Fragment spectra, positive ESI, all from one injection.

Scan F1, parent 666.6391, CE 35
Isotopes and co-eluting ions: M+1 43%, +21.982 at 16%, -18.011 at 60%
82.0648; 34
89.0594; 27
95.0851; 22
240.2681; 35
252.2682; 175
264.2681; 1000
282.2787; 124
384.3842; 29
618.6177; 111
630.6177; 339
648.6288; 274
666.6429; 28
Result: [M+H]+ of C42H83NO4. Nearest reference: Cer 42:1;O3; the fit is partial. Belongs to ceramide. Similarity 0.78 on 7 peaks. Retention 611 s.
Fragment ions: 666.6429 = C42H84NO4+ precursor; 648.6288 = C42H82NO3+ (H2O lost); 630.6177 = C42H80NO2+ (2 H2O lost); 618.6177 = C41H80NO2+ (CH4O2 lost); 282.2787 = C18H36NO+; 264.2681 = C18H34N+; 252.2682 = C17H34N+

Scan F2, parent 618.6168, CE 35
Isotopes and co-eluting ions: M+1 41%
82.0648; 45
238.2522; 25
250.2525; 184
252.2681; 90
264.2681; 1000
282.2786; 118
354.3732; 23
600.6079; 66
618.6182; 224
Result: The ion is C41H80NO2+. Class: Sphingolipids. Confidence 1.00. Retention 611 s.
Fragment ions: 618.6182 = C41H80NO2+ precursor; 600.6079 = C41H78NO+ (H2O lost); 282.2786 = C18H36NO+; 264.2681 = C18H34N+; 252.2681 = C17H34N+; 250.2525 = C17H32N+; 82.0648 = C5H8N+

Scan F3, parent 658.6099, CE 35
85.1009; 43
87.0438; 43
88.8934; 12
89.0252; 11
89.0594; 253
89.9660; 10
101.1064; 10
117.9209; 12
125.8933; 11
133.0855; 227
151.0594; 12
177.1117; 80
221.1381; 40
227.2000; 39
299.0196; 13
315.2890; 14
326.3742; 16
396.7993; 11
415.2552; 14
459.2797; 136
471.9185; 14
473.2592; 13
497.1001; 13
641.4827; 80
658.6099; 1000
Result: Lipid Cer 41:1;O2 (C41H81NO3, [M+Na]+); chains and positions are not fixed. Another ion of the same compound would help confirm this. Confidence 0.93. Retention 611 s.
Fragment ions: 658.6099 = C41H81NNaO3+ precursor; 315.2890 = C19H39O3+; 227.2000 = C14H27O2+; 87.0438 = C4H7O2+; 85.1009 = C6H13+

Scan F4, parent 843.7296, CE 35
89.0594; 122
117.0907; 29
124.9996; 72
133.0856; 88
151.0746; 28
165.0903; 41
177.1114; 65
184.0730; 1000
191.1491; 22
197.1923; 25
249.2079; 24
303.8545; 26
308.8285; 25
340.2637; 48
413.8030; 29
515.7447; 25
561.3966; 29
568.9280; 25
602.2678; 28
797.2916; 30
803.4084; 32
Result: Lipid SM 44:1;O2 (C49H99N2O6P, [M+H]+); chains and positions are not fixed. Confidence 0.92. Retention 613 s.
Fragment ions: 340.2637 = C23H34NO+; 184.0730 = C5H15NO4P+; 165.0903 = C10H13O2+; 124.9996 = C2H6O4P+

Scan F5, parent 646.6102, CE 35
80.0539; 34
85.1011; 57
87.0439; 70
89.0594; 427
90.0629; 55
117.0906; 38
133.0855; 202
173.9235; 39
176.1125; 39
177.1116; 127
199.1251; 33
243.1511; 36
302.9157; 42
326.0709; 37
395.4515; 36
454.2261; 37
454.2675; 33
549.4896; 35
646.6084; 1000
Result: Lipid Cer 40:0;O2 (C40H81NO3, [M+Na]+); chains and positions are not fixed. Another ion of the same compound would help confirm this. Confidence 0.91. Retention 617 s.
Fragment ions: 646.6084 = C40H81NNaO3+ precursor; 117.0906 = C6H13O2+; 87.0439 = C4H7O2+; 85.1011 = C6H13+

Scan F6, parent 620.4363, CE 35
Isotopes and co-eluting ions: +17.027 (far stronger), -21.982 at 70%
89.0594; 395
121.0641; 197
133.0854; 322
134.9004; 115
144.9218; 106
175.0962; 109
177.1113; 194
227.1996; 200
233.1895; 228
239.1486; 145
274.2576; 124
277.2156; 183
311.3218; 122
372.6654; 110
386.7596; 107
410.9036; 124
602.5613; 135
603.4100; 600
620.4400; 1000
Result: Likely formula C32H58O10 ([M+NH4]+, ion C32H62NO10+). Confidence 0.93. Retention 620 s.
Fragment ions: 620.4400 = C32H62NO10+ precursor; 603.4100 = C32H59O10+ (NH3 lost); 277.2156 = C18H29O2+; 239.1486 = C10H23O6+; 233.1895 = C16H25O+; 227.1996 = C14H27O2+; 177.1113 = C8H17O4+; 175.0962 = C8H15O4+; 121.0641 = C8H9O+; 89.0594 = C4H9O2+
Ranked candidates for C32H58O10 [M+NH4]+: Igepal CA, CC(C)(C)CC(C)(C)c1ccc(OCCOCCOCCOCCOCCOCCOCCOCCOCCO)cc1 (29%); CCCCCCCCc1ccc(OCCOCCOCCOCCOCCOCCOCCOCCOCCO)cc1 (17%); CCCCCCCCc1ccccc1OCCOCCOCCOCCOCCOCCOCCOCCOCCO (3%); not listed (51%)

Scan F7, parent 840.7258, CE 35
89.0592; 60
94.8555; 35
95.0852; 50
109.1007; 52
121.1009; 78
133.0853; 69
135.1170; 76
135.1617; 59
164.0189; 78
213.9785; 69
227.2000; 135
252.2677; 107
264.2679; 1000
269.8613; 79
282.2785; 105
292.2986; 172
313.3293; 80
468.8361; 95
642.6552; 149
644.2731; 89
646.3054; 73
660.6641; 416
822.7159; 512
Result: Level 3: HexCer 18:1;O2/26:0 | C50H97NO8 | [M+H]+. Retention 623 s.
Fragment ions: 822.7159 = C50H96NO7+ (H2O lost); 660.6641 = C44H86NO2+; 292.2986 = C20H38N+; 282.2785 = C18H36NO+; 264.2679 = C18H34N+; 252.2677 = C17H34N+; 227.2000 = C14H27O2+; 164.0189 = C4H6NO6+; 135.1170 = C10H15+; 121.1009 = C9H13+; 109.1007 = C8H13+; 95.0852 = C7H11+

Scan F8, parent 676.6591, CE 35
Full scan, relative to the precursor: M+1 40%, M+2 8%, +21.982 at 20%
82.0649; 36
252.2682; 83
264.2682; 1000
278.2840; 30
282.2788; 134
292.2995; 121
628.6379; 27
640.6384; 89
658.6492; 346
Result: ceramide; Cer 18:1;O2/26:1; C44H85NO3; [M+H]+. Double-bond positions are not determined. Retention 624 s.
Fragment ions: 658.6492 = C44H84NO2+ (H2O lost); 640.6384 = C44H82NO+ (2 H2O lost); 292.2995 = C20H38N+; 282.2788 = C18H36NO+; 264.2682 = C18H34N+; 252.2682 = C17H34N+

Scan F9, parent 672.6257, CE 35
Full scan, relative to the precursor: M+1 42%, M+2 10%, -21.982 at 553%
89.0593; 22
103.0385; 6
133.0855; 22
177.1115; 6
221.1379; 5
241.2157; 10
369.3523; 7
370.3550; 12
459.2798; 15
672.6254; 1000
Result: Lipid Cer 42:1;O2 (C42H83NO3, [M+Na]+); chains and positions are not fixed. Another ion of the same compound would help confirm this. Confidence 0.91. Retention 628 s.
Fragment ions: 672.6254 = C42H83NNaO3+ precursor; 241.2157 = C15H29O2+; 103.0385 = C4H7O3+

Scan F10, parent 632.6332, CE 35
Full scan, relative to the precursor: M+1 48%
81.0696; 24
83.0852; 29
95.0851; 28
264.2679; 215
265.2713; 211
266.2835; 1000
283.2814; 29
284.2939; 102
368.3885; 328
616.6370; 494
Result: Likely formula C42H83NO3 ([M+H-H2O]+, ion C42H82NO2+). Confidence 0.92. Retention 630 s.
Fragment ions: 368.3885 = C24H50NO+; 284.2939 = C18H38NO+; 266.2835 = C18H36N+; 264.2679 = C18H34N+

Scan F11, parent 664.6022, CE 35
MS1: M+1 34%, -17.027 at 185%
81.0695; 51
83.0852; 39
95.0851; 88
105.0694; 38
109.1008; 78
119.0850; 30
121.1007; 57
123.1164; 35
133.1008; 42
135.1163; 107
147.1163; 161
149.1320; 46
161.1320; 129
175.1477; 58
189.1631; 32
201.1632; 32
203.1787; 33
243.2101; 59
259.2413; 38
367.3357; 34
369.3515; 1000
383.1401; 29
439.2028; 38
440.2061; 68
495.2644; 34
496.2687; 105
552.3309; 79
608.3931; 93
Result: Fragments are those of a cholesteryl ester. Mass fits CE 18:3, C45H74O2, as [M+NH4]+. Retention 631 s.
Fragment ions: 369.3515 = C27H45+; 243.2101 = C18H27+; 175.1477 = C13H19+; 161.1320 = C12H17+; 149.1320 = C11H17+; 147.1163 = C11H15+; 135.1163 = C10H15+; 121.1007 = C9H13+; 109.1008 = C8H13+; 95.0851 = C7H11+; 81.0695 = C6H9+

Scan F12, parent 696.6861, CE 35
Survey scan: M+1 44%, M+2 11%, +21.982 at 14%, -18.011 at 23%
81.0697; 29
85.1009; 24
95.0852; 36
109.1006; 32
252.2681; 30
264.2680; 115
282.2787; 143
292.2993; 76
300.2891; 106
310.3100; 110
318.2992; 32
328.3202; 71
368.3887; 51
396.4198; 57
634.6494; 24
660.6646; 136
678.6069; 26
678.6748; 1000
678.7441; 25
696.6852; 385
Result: Likely formula C44H89NO4 ([M+H]+, ion C44H90NO4+). Class: Sphingolipids. Confidence 0.99. Retention 640 s.
Fragment ions: 696.6852 = C44H90NO4+ precursor; 678.6748 = C44H88NO3+ (H2O lost); 660.6646 = C44H86NO2+ (2 H2O lost); 396.4198 = C26H54NO+; 368.3887 = C24H50NO+; 328.3202 = C20H42NO2+; 310.3100 = C20H40NO+; 300.2891 = C18H38NO2+; 292.2993 = C20H38N+; 282.2787 = C18H36NO+; 264.2680 = C18H34N+

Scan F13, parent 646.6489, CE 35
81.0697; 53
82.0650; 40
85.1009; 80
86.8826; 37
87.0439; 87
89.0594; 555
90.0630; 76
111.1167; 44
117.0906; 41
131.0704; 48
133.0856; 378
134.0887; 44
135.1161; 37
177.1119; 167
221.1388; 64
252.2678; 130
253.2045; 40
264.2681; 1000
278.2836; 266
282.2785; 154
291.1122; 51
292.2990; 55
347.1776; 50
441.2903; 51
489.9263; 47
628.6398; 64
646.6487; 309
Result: Likely formula C43H85NO3 ([M+H-H2O]+, ion C43H84NO2+). Confidence 0.93. Retention 644 s.
Fragment ions: 646.6487 = C43H84NO2+ precursor; 292.2990 = C20H38N+; 282.2785 = C18H36NO+; 278.2836 = C19H36N+; 264.2681 = C18H34N+; 252.2678 = C17H34N+; 117.0906 = C6H13O2+; 111.1167 = C8H15+; 87.0439 = C4H7O2+; 85.1009 = C6H13+; 81.0697 = C6H9+

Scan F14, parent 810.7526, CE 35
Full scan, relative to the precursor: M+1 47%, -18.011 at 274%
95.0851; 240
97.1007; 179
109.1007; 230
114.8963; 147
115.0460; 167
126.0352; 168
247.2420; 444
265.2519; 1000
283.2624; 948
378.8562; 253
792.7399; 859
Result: The ion is C50H100NO6+. Class: Glycerolipids. Confidence 0.97. Retention 650 s.
Fragment ions: 792.7399 = C50H98NO5+ (H2O lost); 283.2624 = C18H35O2+; 265.2519 = C18H33O+; 247.2420 = C18H31+; 109.1007 = C8H13+; 97.1007 = C7H13+; 95.0851 = C7H11+

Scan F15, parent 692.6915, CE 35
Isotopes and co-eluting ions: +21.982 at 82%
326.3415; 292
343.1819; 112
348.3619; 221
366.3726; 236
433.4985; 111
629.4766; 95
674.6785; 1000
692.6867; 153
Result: The ion is C45H90NO3+. Class: Sphingolipids. Confidence 0.95. Retention 653 s.
Fragment ions: 692.6867 = C45H90NO3+ precursor; 674.6785 = C45H88NO2+ (H2O lost); 366.3726 = C24H48NO+; 348.3619 = C24H46N+; 326.3415 = C21H44NO+

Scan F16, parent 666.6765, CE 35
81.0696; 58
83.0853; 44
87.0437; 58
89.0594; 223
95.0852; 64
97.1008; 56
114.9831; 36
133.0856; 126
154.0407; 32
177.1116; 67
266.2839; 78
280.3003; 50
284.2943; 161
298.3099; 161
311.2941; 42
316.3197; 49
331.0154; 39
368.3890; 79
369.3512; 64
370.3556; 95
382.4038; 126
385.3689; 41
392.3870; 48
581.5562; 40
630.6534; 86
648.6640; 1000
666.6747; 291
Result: Likely formula C43H87NO3 ([M+H]+, ion C43H88NO3+). Class: Sphingolipids. Confidence 0.99. Retention 655 s.
Fragment ions: 666.6747 = C43H88NO3+ precursor; 648.6640 = C43H86NO2+ (H2O lost); 630.6534 = C43H84NO+ (2 H2O lost); 382.4038 = C25H52NO+; 316.3197 = C19H42NO2+; 311.2941 = C20H39O2+; 298.3099 = C19H40NO+; 284.2943 = C18H38NO+; 266.2839 = C18H36N+; 97.1008 = C7H13+; 95.0852 = C7H11+; 87.0437 = C4H7O2+; 83.0853 = C6H11+; 81.0696 = C6H9+

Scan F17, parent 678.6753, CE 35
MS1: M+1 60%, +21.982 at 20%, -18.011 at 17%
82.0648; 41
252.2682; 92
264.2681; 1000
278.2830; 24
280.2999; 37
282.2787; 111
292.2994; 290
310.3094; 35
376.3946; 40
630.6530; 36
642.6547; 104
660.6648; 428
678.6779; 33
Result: ceramide; Cer 18:1;O2/26:0; C44H87NO3; [M+H]+. Double-bond positions are not determined. Retention 661 s.
Fragment ions: 678.6779 = C44H88NO3+ precursor; 660.6648 = C44H86NO2+ (H2O lost); 642.6547 = C44H84NO+ (2 H2O lost); 292.2994 = C20H38N+; 282.2787 = C18H36NO+; 264.2681 = C18H34N+; 252.2682 = C17H34N+; 82.0648 = C5H8N+

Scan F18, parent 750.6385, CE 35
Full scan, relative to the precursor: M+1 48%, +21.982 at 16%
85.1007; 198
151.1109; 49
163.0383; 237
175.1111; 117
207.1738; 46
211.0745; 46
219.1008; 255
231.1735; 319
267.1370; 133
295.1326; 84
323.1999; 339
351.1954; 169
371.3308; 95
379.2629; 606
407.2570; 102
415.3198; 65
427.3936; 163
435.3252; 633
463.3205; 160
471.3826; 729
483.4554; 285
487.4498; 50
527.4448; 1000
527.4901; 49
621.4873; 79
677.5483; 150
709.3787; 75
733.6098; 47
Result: Formula C49H80O4 ([M+NH4]+), rings plus double bonds: 10. No structure assigned. Retention 661 s.
Fragment ions: 733.6098 = C49H81O4+ (NH3 lost); 677.5483 = C45H73O4+ (C4H11N lost); 621.4873 = C41H65O4+; 527.4448 = C35H59O3+; 487.4498 = C33H59O2+; 483.4554 = C34H59O+; 471.3826 = C31H51O3+; 435.3252 = C30H43O2+; 427.3936 = C30H51O+; 415.3198 = C27H43O3+; 407.2570 = C27H35O3+; 379.2629 = C26H35O2+; 371.3308 = C26H43O+; 351.1954 = C23H27O3+; 323.1999 = C22H27O2+; 295.1326 = C19H19O3+; 267.1370 = C18H19O2+; 231.1735 = C16H23O+; 219.1008 = C13H15O3+; 211.0745 = C14H11O2+; 207.1738 = C14H23O+; 175.1111 = C12H15O+; 163.0383 = C9H7O3+; 151.1109 = C10H15O+; 85.1007 = C6H13+

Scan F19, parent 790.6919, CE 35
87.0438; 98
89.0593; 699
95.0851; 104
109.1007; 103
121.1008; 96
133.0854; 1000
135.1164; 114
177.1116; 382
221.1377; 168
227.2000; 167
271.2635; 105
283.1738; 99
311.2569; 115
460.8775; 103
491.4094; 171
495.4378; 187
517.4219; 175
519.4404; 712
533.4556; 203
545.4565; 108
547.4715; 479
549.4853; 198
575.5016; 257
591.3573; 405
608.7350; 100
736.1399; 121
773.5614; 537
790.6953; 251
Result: Best ion formula, uncertain: C49H92NO6+. Retention 670 s.
Fragment ions: 790.6953 = C49H92NO6+ precursor; 575.5016 = C37H67O4+; 549.4853 = C35H65O4+; 547.4715 = C35H63O4+; 545.4565 = C35H61O4+; 533.4556 = C34H61O4+; 519.4404 = C33H59O4+; 517.4219 = C33H57O4+; 495.4378 = C31H59O4+; 491.4094 = C31H55O4+; 311.2569 = C19H35O3+; 227.2000 = C14H27O2+; 135.1164 = C10H15+; 121.1008 = C9H13+; 109.1007 = C8H13+; 95.0851 = C7H11+; 87.0438 = C4H7O2+

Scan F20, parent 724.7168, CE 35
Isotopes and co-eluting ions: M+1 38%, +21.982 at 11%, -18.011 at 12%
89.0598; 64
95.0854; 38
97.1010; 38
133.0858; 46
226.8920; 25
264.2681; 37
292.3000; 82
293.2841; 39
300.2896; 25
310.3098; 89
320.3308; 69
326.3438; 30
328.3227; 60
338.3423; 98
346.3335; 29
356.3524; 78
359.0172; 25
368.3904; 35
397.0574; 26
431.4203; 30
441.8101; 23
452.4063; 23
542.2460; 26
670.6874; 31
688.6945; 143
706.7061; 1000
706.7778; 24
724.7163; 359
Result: Likely formula C46H93NO4 ([M+H]+, ion C46H94NO4+). Class: Sphingolipids. Confidence 0.94. Retention 671 s.
Fragment ions: 724.7163 = C46H94NO4+ precursor; 706.7061 = C46H92NO3+ (H2O lost); 688.6945 = C46H90NO2+ (2 H2O lost); 356.3524 = C22H46NO2+; 320.3308 = C22H42N+; 310.3098 = C20H40NO+; 292.3000 = C20H38N+

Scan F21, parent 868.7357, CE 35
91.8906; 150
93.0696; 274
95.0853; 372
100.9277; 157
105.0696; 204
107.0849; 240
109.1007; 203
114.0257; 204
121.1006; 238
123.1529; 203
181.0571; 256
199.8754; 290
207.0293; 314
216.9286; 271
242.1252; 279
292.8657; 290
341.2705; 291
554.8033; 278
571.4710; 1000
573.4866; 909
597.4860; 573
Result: The ion is C55H98NO6+. Class: Glycerolipids. Confidence 1.00. Retention 675 s.
Fragment ions: 597.4860 = C39H65O4+; 573.4866 = C37H65O4+; 571.4710 = C37H63O4+; 341.2705 = C23H35NO+•; 121.1006 = C9H13+; 109.1007 = C8H13+; 107.0849 = C8H11+; 105.0696 = C8H9+; 95.0853 = C7H11+; 93.0696 = C7H9+

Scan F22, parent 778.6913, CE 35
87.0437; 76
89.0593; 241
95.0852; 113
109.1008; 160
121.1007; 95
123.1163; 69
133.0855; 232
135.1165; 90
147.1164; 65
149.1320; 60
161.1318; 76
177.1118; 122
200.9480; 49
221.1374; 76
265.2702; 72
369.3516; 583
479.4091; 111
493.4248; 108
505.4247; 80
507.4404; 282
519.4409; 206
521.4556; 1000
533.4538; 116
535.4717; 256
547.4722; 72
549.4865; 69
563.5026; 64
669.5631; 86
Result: Likely formula C48H88O6 ([M+NH4]+, ion C48H92NO6+). Class: Glycerolipids. Confidence 0.95. Retention 678 s.
Fragment ions: 563.5026 = C36H67O4+; 549.4865 = C35H65O4+; 547.4722 = C35H63O4+; 535.4717 = C34H63O4+; 533.4538 = C34H61O4+; 521.4556 = C33H61O4+; 519.4409 = C33H59O4+; 507.4404 = C32H59O4+; 505.4247 = C32H57O4+; 493.4248 = C31H57O4+; 479.4091 = C30H55O4+; 369.3516 = C27H45+; 161.1318 = C12H17+; 149.1320 = C11H17+; 147.1164 = C11H15+; 135.1165 = C10H15+; 123.1163 = C9H15+; 121.1007 = C9H13+; 109.1008 = C8H13+; 95.0852 = C7H11+; 87.0437 = C4H7O2+

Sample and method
Organism: Homo sapiens
Mass spectrometer: Obitrap ID-X Tribrid
Sample: clinical group: deceased body donor; decomposition stage: Skeletonised; material: tibial bone; method: reversed-phase C18, positive ESI, lipidomics; time: 219 days post-mortem
Data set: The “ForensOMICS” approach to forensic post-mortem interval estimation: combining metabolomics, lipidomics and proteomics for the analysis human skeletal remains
